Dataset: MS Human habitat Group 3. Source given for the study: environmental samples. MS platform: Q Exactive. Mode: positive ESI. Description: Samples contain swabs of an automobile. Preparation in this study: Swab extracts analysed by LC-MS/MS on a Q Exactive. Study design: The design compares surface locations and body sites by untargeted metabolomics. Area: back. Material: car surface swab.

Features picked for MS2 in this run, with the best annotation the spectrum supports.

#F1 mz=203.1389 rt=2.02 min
81.070:6[C6H9+] 83.050:5[C5H7O+] 85.040:13[C3H5N2O+] 87.056:23[C3H7N2O+] 89.035:25[C2H5N2O2+] 99.081:16[C6H11O+] 107.086:10[C8H11+ (loss of CH8N2O3)] 114.128:34[C7H16N+ (loss of C2H3NO3)] 124.112:6[C8H14N+ (loss of CH5NO3)] 125.096:13[C8H13O+ (loss of CH6N2O2)] 139.052:10 142.123:56[C8H16NO+ (loss of CH3NO2)] 143.107:10[C8H15O2+ (loss of CH4N2O)] 143.126:6 161.065:25 168.102:6[C9H14NO2+ (loss of H2O + NH3)] 183.078:43 203.139:100[C9H19N2O3+ precursor]
Interpretation: Composition C9H19N2O3+; not identified further. Estimated probability 0.99.

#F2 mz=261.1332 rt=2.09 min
79.055:10[C6H7+] 81.070:21[C6H9+] 87.045:9[C4H7O2+] 95.086:100[C7H11+] 99.045:9[C5H7O2+] 105.070:12[C8H9+] 109.065:9[C7H9O+] 123.081:85[C8H11O+] 125.060:9[C7H9O2+] 141.091:41[C8H13O2+] 151.075:38[C9H11O2+] 155.070:25[C8H11O3+] 159.102:58[C8H15O3+] 169.086:16[C9H13O3+ (loss of C3H8O3)] 187.097:21[C9H15O4+ (loss of C3H6O2)] 227.131:9 243.122:36[C12H19O5+ (loss of H2O)] 261.133:48[C12H21O6+ precursor]
Interpretation: Best ion formula, uncertain: C12H21O6+. Estimated probability 0.63.

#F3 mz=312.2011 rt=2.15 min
81.071:9[C6H9+] 87.045:86[C4H7O2+] 89.060:72[C4H9O2+] 99.045:14[C5H7O2+] 103.039:10[C4H7O3+] 103.077:23 117.055:10[C5H9O3+] 125.061:10 125.098:10 131.070:25[C6H11O3+] 133.086:48 151.039:100[C8H7O3+] 175.097:22 177.113:11[C8H17O4+] 209.120:18 211.075:31 212.079:14 312.202:26[C13H30NO7+ precursor]
Interpretation: Likely formula C13H26O7 ([M+NH4]+, ion C13H30NO7+). Estimated probability 0.97.
Chance of each structure for C13H26O7 [M+NH4]+: COCCOCCOCCOCCOCCC(=O)OC 23%; OCCOCCOCCOCCOCCOCC1CO1 4%; something else 73%

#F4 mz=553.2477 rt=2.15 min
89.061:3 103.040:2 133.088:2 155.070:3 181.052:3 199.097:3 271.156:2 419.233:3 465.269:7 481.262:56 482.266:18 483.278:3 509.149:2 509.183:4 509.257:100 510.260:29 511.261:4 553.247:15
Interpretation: Not annotated.

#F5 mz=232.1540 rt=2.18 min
83.086:5[C6H11+] 95.086:2 97.102:5[C7H13+] 107.086:3 124.112:5[C8H14N+] 125.096:6[C8H13O+] 161.065:2 170.117:3 175.097:3 183.078:3 189.112:2 196.133:59[C11H18NO2+ (loss of 2 H2O)] 197.136:9 205.091:3 214.144:100[C11H20NO3+ (loss of H2O)] 215.128:4 215.147:15 232.154:3[C11H22NO4+ precursor]
Interpretation: Composition C11H22NO4+; not identified further. Estimated probability 1.00.

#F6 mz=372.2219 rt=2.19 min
87.045:10[C4H7O2+] 89.060:100[C4H9O2+] 90.064:6 103.039:74[C4H7O3+] 103.076:12[C5H11O2+] 107.071:4 117.055:4[C5H9O3+] 131.070:4[C6H11O3+] 133.086:71 134.089:6 147.065:9[C6H11O4+] 147.102:6[C7H15O3+] 177.112:20[C8H17O4+] 205.107:5 239.149:4[C10H23O6+] 327.201:25[C14H31O8+ (loss of CH3NO)] 328.205:5 355.196:16[C15H31O9+ (loss of NH3)]
Interpretation: Likely formula C15H30O9 ([M+NH4]+, ion C15H34NO9+). Class: Carboxylic acids and derivatives. Estimated probability 0.95.
Chance of each structure for C15H30O9 [M+NH4]+: O=C(O)CCOCCOCCOCCOCCOCCOCCO 43%; COC(=O)COCCOCCOCCOCCOCCOCCO 9%; something else 48%

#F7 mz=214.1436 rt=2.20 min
85.040:6 95.086:30[C7H11+] 99.045:5[C5H7O2+] 109.102:8[C8H13+] 123.081:4[C8H11O+ (loss of C3H9NO2)] 124.112:7[C8H14N+ (loss of C3H6O3)] 137.096:4[C9H13O+ (loss of C2H7NO2)] 151.112:5[C10H15O+ (loss of CH5NO2)] 154.123:16[C9H16NO+ (loss of C2H4O2)] 155.107:42[C9H15O2+ (loss of C2H5NO)] 168.138:4[C10H18NO+ (loss of CH2O2)] 173.060:6 179.070:9 179.107:4[C11H15O2+ (loss of H2O + NH3)] 196.133:76[C11H18NO2+ (loss of H2O)] 197.117:5[C11H17O3+ (loss of NH3)] 197.136:10 214.144:100[C11H20NO3+ precursor]
Interpretation: Composition C11H20NO3+; not identified further. Estimated probability 1.00.

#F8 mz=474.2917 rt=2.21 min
87.045:28[C4H7O2+] 89.060:100[C4H9O2+] 103.039:90[C4H7O3+] 103.076:8[C5H11O2+] 117.018:12[C4H5O4+] 131.070:12[C6H11O3+] 133.086:85 134.089:5 147.065:12[C6H11O4+] 175.097:10[C8H15O4+] 177.112:28[C8H17O4+] 191.092:8[C8H15O5+] 221.138:7[C10H21O5+] 235.118:10[C10H19O6+] 429.233:29[C18H37O11+ (loss of C2H7N)] 430.236:8 459.280:7 474.289:19[C20H44NO11+ precursor]
Interpretation: Likely formula C20H40O11 ([M+NH4]+, ion C20H44NO11+). Estimated probability 0.97.
Chance of each structure for C20H40O11 [M+NH4]+: CCOC(=O)COCCOCCOCCOCCOCCOCCOCCOCCO (in silico) 19%; something else 81%

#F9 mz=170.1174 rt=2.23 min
79.055:31[C6H7+ (loss of C3H9NO2)] 81.070:19[C6H9+ (loss of C3H7NO2)] 83.086:71[C6H11+ (loss of C3H5NO2)] 89.071:15 93.070:26[C7H9+ (loss of C2H7NO2)] 97.102:86[C7H13+ (loss of C2H3NO2)] 100.113:10[C6H14N+ (loss of C3H2O2)] 107.086:82[C8H11+ (loss of CH5NO2)] 109.101:24[C8H13+ (loss of CH3NO2)] 111.081:25[C7H11O+ (loss of C2H5NO)] 124.112:39[C8H14N+ (loss of CH2O2)] 125.096:100[C8H13O+ (loss of CH3NO)] 126.100:9 135.080:36[C9H11O+ (loss of H2O + NH3)] 142.123:29[C8H16NO+ (loss of CO)] 153.091:27[C9H13O2+ (loss of NH3)] 154.123:20 170.117:60[C9H16NO2+ precursor]
Interpretation: Composition C9H16NO2+; not identified further. Estimated probability 1.00.
Chance of each structure for C9H17NO3 [M+H-H2O]+: 9-amino-9-oxononanoic acid, NC(=O)CCCCCCCC(=O)O 10%; something else 90%

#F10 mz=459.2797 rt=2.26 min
87.045:10[C4H7O2+] 89.060:100[C4H9O2+] 90.063:5 103.039:21[C4H7O3+] 103.076:2 107.071:1 117.091:1 131.070:3 133.086:57 134.089:4 147.065:3 175.096:1 177.112:13[C8H17O4+] 178.116:1 191.091:1 221.138:2 235.118:2 459.281:1[C20H43O11+ precursor]
Interpretation: Composition C20H43O11+; not identified further. Estimated probability 0.99.

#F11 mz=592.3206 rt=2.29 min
86.098:3 87.045:13[C4H7O2+] 89.060:53[C4H9O2+] 103.040:5 117.019:100[C4H5O4+] 118.023:3 123.046:5 133.086:35 137.061:3 175.098:4 177.112:10[C8H17O4+] 189.052:11 205.074:7 249.100:5 250.080:10 251.089:14 365.092:7[C10H21O14+] 575.299:4
Interpretation: Likely formula C24H46O15 ([M+NH4]+, ion C24H50NO15+). Estimated probability 0.95.
Chance of each structure for C24H46O15 [M+NH4]+: O=C(O)C(=O)OCCOCCOCCOCCOCCOCCOCCOCCOCCOCCOCCO (in silico) 19%; OCCOCCOCCOCCOCCOCCOCCOCCOCCOCCOCCOC12OC1(O)O2 4%; something else 77%

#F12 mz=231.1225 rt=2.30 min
83.086:100[C6H11+] 84.089:7 93.070:7[C7H9+] 95.086:6[C7H11+] 111.081:58[C7H11O+] 112.084:6 121.065:6[C8H9O+] 121.101:4[C9H13+] 129.091:13[C7H13O2+] 139.075:10[C8H11O2+ (loss of C3H8O3)] 157.086:36[C8H13O3+ (loss of C3H6O2)] 175.096:91[C8H15O4+ (loss of C3H4O)] 176.100:9 184.170:26 185.173:8 213.112:47[C11H17O4+ (loss of H2O)] 214.115:7 231.122:63[C11H19O5+ precursor]
Interpretation: Likely formula C11H18O5 ([M+H]+, ion C11H19O5+). Estimated probability 0.81.
Chance of each structure for C11H18O5 [M+H]+: 8-(oxiran-2-ylmethoxy)-8-oxooctanoic acid, O=C(O)CCCCCCC(=O)OCC1CO1 23%; something else 77%

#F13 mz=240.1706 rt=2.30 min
81.070:22[C6H9+] 95.049:6[C6H7O+] 95.086:21[C7H11+] 99.044:17[C5H7O2+] 107.086:7[C8H11+] 123.081:10[C8H11O+] 123.117:6[C9H15+] 135.117:14[C10H15+] 137.132:75[C10H17+] 138.136:10 153.127:6[C10H17O+ (loss of C2H5N3O)] 163.112:6[C11H15O+ (loss of CH7N3O)] 180.138:14[C11H18NO+ (loss of CH4N2O)] 197.165:100[C11H21N2O+ (loss of HNCO)] 198.168:15 223.132:8 224.128:21 240.171:29[C12H22N3O2+ precursor]
Interpretation: Likely formula C12H21N3O2 ([M+H]+, ion C12H22N3O2+). Estimated probability 0.96.
Chance of each structure: (5-isocyanato-1,3,3-trimethylcyclohexyl)methylurea, CC1(C)CC(N=C=O)CC(C)(CNC(N)=O)C1 as [M+H]+ 18%; [3-(isocyanatomethyl)-3,5,5-trimethylcyclohexyl]urea, CC1(C)CC(NC(N)=O)CC(C)(CN=C=O)C1 as [M+H]+ 5%; Isophorone diisocyanate, CC1(C)CC(N=C=O)CC(C)(CN=C=O)C1 as [M+NH4]+ 4%; something else 73%

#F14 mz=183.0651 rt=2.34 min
95.050:68[C6H7O+ (loss of C3H4O3)] 95.086:3 96.053:5 105.045:3 123.044:100[C7H7O2+ (loss of C2H4O2)] 123.080:4 123.117:13 124.047:10 125.060:14[C7H9O2+ (loss of C2H2O2)] 137.096:3 140.047:25[C7H8O3+•] 153.055:34[C8H9O3+ (loss of CH2O)] 154.062:9 155.070:37[C8H11O3+ (loss of CO)] 156.074:4 165.091:3 170.057:3 183.065:9[C9H11O4+ precursor]
Interpretation: Likely formula C9H10O4 ([M+H]+, ion C9H11O4+). Estimated probability 0.98.
Chance of each structure for C9H10O4 [M+H]+: Syringaldehyde, COc1cc(C=O)cc(OC)c1O 29%; 5-hydroxy-2,4-dimethoxybenzaldehyde, COc1cc(OC)c(C=O)cc1O 3%; 4-hydroxy-2,5-dimethoxybenzaldehyde, COc1cc(C=O)c(OC)cc1O 3%; something else 65%

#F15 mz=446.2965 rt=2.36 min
85.029:3 87.045:9[C4H7O2+] 89.060:100[C4H9O2+] 90.064:5 103.076:3 131.070:4 133.086:72 134.089:6 147.102:4[C7H15O3+] 177.112:22[C8H17O4+] 178.115:3 191.128:3 221.138:3 233.117:3 239.148:3 283.175:4 429.270:12[C19H41O10+ (loss of NH3)] 430.274:3
Interpretation: Likely formula C19H40O10 ([M+NH4]+, ion C19H44NO10+). Estimated probability 0.99.
Chance of each structure for C19H40O10 [M+NH4]+: CC(O)COCCOCCOCCOCCOCCOCCOCCOCCO 27%; CC(CO)OCCOCCOCCOCCOCCOCCOCCOCCO (in silico) 9%; nonaethylene glycol monomethyl ether, COCCOCCOCCOCCOCCOCCOCCOCCOCCO 7%; OCCCOCCOCCOCCOCCOCCOCCOCCOCCO (in silico) 4%; something else 53%

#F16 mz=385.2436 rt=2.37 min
86.097:4 87.045:100[C4H7O2+] 89.060:89[C4H9O2+] 90.064:4 99.044:4 101.060:3 103.039:37[C4H7O3+] 103.076:69[C5H11O2+] 104.079:4 117.055:14[C5H9O3+] 131.070:5[C6H11O3+] 133.086:52 134.089:3 147.065:5[C6H11O4+] 147.102:19[C7H15O3+] 177.112:11[C8H17O4+] 231.054:9 369.212:10[C16H33O9+ (loss of CH4)]
Interpretation: Likely formula C17H36O9 ([M+H]+, ion C17H37O9+). Estimated probability 0.96.
Chance of each structure for C17H36O9 [M+H]+: COCCOCCOCCOCCOCCOCCOCCOCCO 49%; something else 51%

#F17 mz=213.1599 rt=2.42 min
81.070:14[C6H9+] 93.070:11[C7H9+] 95.086:23[C7H11+] 107.086:16[C8H11+] 133.101:11 135.117:44[C10H15+ (loss of CH6N2O2)] 149.097:12[C10H13O+ (loss of CH8N2O)] 151.112:12[C10H15O+ (loss of CH6N2O)] 153.091:10[C9H13O2+ (loss of C2H8N2)] 153.127:31[C10H17O+ (loss of CH4N2O)] 155.107:49[C9H15O2+ (loss of C2H6N2)] 167.070:13 170.154:20[C10H20NO+ (loss of HNCO)] 179.107:12 195.150:24[C11H19N2O+ (loss of H2O)] 196.133:100[C11H18NO2+ (loss of NH3)] 197.139:13 213.160:70[C11H21N2O2+ precursor]
Interpretation: Composition C11H21N2O2+; not identified further. Estimated probability 0.93.

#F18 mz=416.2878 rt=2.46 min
87.045:10[C4H7O2+] 89.060:100[C4H9O2+] 90.063:5 101.060:3 103.039:4 103.076:18[C5H11O2+] 131.071:3 133.086:67 134.089:5 147.102:18[C7H15O3+] 167.070:9[C9H11O3+] 177.112:15[C8H17O4+] 181.049:13[C9H9O4+] 191.128:8[C9H19O4+] 195.123:3 239.149:3 399.259:13[C18H39O9+ (loss of NH3)] 400.261:3
Interpretation: Likely formula C18H38O9 ([M+NH4]+, ion C18H42NO9+). Estimated probability 0.96.
Chance of each structure for C18H38O9 [M+NH4]+: CC(O)COC(C)COCCOCCOCCOCCOCCOCCO (in silico) 13%; COCCOCCOCCOCCOCCOCCOCCOCCCO 5%; COCCOCCOCCOCCOCCOCCOCCOCCOC 5%; CC(CO)OCC(C)OCCOCCOCCOCCOCCOCCO (in silico) 3%; something else 74%

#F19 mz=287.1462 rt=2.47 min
81.071:3[C6H9+] 95.086:3[C7H11+] 99.044:2[C5H7O2+] 123.081:2[C8H11O+] 137.133:8[C10H17+] 138.136:2 141.091:5[C8H13O2+] 156.102:1 180.138:4 181.049:2 207.138:2 215.125:24[C9H20NaO4+ (loss of C3H4O2)] 216.129:3 226.144:1 252.159:3 269.150:5 270.174:3 287.146:100[C12H24NaO6+ precursor]
Interpretation: Likely formula C12H24O6 ([M+Na]+, ion C12H24NaO6+). Estimated probability 0.94.

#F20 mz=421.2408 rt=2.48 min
89.060:3[C4H9O2+] 99.045:2[C5H7O2+] 123.044:2[C7H7O2+] 137.060:2[C8H9O2+] 137.098:2 161.096:4[C11H13O+] 163.075:3[C10H11O2+] 165.093:5 167.070:18[C9H11O3+] 175.078:2 181.050:2[C9H9O4+] 181.086:3[C10H13O3+] 189.094:2 193.086:4[C11H13O3+] 207.105:4 249.112:5 290.161:4 421.241:100[C18H38NaO9+ precursor]
Interpretation: Likely formula C18H38O9 ([M+Na]+, ion C18H38NaO9+). This ion alone may not settle the call. Estimated probability 0.92.

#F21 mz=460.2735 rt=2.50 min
87.045:21[C4H7O2+] 89.060:99[C4H9O2+] 90.064:5 103.039:97[C4H7O3+] 103.076:94[C5H11O2+] 104.079:6 117.055:9[C5H9O3+] 131.070:8[C6H11O3+] 133.086:65 135.065:6[C5H11O4+] 147.065:12[C6H11O4+] 147.102:42[C7H15O3+] 148.105:5 177.112:17[C8H17O4+] 181.049:100[C9H9O4+] 182.053:8 191.128:6[C9H19O4+] 443.240:5
Interpretation: Likely formula C19H38O11 ([M+NH4]+, ion C19H42NO11+). Estimated probability 0.93.
Chance of each structure for C19H38O11 [M+NH4]+: O=C(O)CCOCCOCCOCCOCCOCCOCCOCCOCCO 11%; COC(=O)COCCOCCOCCOCCOCCOCCOCCOCCO 9%; something else 80%

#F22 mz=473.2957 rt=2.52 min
87.045:12[C4H7O2+] 89.060:100[C4H9O2+] 90.064:5 103.039:9[C4H7O3+] 103.076:96[C5H11O2+] 104.079:6 107.071:2 117.055:3 117.091:3 131.070:3 133.086:54 134.089:4 147.102:26[C7H15O3+] 148.105:3 175.097:2 177.112:12[C8H17O4+] 221.139:2 447.347:2
Interpretation: Composition C21H45O11+; not identified further. Estimated probability 1.00.

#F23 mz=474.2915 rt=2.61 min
85.029:5[C4H5O2+] 87.045:72[C4H7O2+] 89.060:83[C4H9O2+] 90.064:5 99.046:6 103.039:100[C4H7O3+] 103.076:15[C5H11O2+] 104.043:6 117.055:17[C5H9O3+] 131.070:7[C6H11O3+] 133.086:55 137.060:5[C8H9O2+] 147.065:11[C6H11O4+] 147.102:10[C7H15O3+] 177.112:13[C8H17O4+] 181.050:10[C9H9O4+] 191.128:5[C9H19O4+] 457.262:6
Interpretation: Likely formula C20H40O11 ([M+NH4]+, ion C20H44NO11+). Estimated probability 0.97.
Chance of each structure for C20H40O11 [M+NH4]+: COCCOCCOCCOCCOCCOCCOCCOCCOCC(=O)OC 16%; CCOC(=O)COCCOCCOCCOCCOCCOCCOCCOCCO (in silico) 6%; COC(=O)CCOCCOCCOCCOCCOCCOCCOCCOCCO 3%; something else 75%

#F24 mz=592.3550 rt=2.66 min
87.045:22[C4H7O2+] 89.060:88[C4H9O2+] 90.063:4 103.039:100[C4H7O3+] 103.077:8 104.043:5 117.055:4 131.071:8[C6H11O3+] 133.086:61 134.089:5 147.065:10[C6H11O4+] 147.102:4 175.097:3 177.112:19[C8H17O4+] 191.091:6[C8H15O5+] 207.123:4 235.118:6[C10H19O6+] 447.348:4
Interpretation: Likely formula C25H50O14 ([M+NH4]+, ion C25H54NO14+). Class: Carboxylic acids and derivatives. Estimated probability 0.99.
Chance of each structure for C25H50O14 [M+NH4]+: COC(=O)COCCOCCOCCOCCOCCOCCOCCOCCOCCOCCOCCO 18%; something else 82%

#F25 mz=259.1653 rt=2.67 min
83.086:6[C6H11+] 89.060:7[C4H9O2+] 98.097:9[C6H12N+] 99.044:2 100.112:9[C6H14N+] 116.071:3[C5H10NO2+] 126.091:8[C7H12NO+] 142.123:2 143.118:63[C7H15N2O+] 144.122:5 154.159:3[C10H20N+] 171.185:2 207.138:4 215.175:27[C11H23N2O2+ (loss of CO2)] 216.179:4 225.148:3 241.154:8[C12H21N2O3+ (loss of H2O)] 259.165:100[C12H23N2O4+ precursor]
Interpretation: Composition C12H23N2O4+; not identified further. Estimated probability 0.98.

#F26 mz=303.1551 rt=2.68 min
83.086:4[C6H11+] 89.060:100[C4H9O2+] 90.063:4 98.097:6[C6H12N+] 100.113:6[C6H14N+] 117.055:56[C5H9O3+] 126.091:8[C7H12NO+] 135.065:98[C5H11O4+] 136.069:6 137.060:5[C8H9O2+] 143.118:43[C7H15N2O+] 144.122:4 215.175:19[C11H23N2O2+ (loss of C2O4)] 241.154:6[C12H21N2O3+ (loss of CH2O3)] 259.165:69[C12H23N2O4+ (loss of CO2)] 260.168:12 285.144:27[C13H21N2O5+ (loss of H2O)] 286.147:5
Interpretation: Composition C13H23N2O6+; not identified further. Estimated probability 0.94.

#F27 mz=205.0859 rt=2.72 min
107.086:4 109.065:5[C7H9O+ (loss of C5H4O2)] 115.054:13[C9H7+ (loss of C3H6O3)] 117.070:40[C9H9+ (loss of C3H4O3)] 118.073:4 119.086:4 145.065:100[C10H9O+ (loss of C2H4O2)] 145.101:3 146.068:13 149.096:10[C10H13O+ (loss of C2O2)] 155.060:12 159.117:4 161.060:7[C10H9O2+ (loss of C2H4O)] 161.096:4 173.060:82[C11H9O2+ (loss of CH4O)] 174.063:12 190.062:21[C11H10O3+•] 205.086:23[C12H13O3+ precursor]
Interpretation: Composition C12H13O3+; not identified further. Estimated probability 1.00.

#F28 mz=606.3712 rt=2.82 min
87.045:68[C4H7O2+] 89.060:93[C4H9O2+] 90.064:4 103.039:100[C4H7O3+] 103.077:12 104.044:4 107.072:3 117.055:14[C5H9O3+] 131.071:10[C6H11O3+] 133.086:67 134.090:6 147.065:10[C6H11O4+] 147.102:6[C7H15O3+] 175.099:3 177.112:18[C8H17O4+] 191.092:5[C8H15O5+] 235.118:5[C10H19O6+] 447.346:4
Interpretation: Likely formula C26H52O14 ([M+NH4]+, ion C26H56NO14+). Estimated probability 0.98.
Chance of each structure for C26H52O14 [M+NH4]+: CCOC(=O)COCCOCCOCCOCCOCCOCCOCCOCCOCCOCCOCCO (in silico) 11%; COC(=O)CCOCCOCCOCCOCCOCCOCCOCCOCCOCCOCCOCCO 6%; something else 83%

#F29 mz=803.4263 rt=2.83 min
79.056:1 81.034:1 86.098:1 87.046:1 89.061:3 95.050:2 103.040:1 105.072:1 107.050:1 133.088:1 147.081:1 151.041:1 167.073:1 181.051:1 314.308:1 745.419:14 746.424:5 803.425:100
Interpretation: Not annotated.
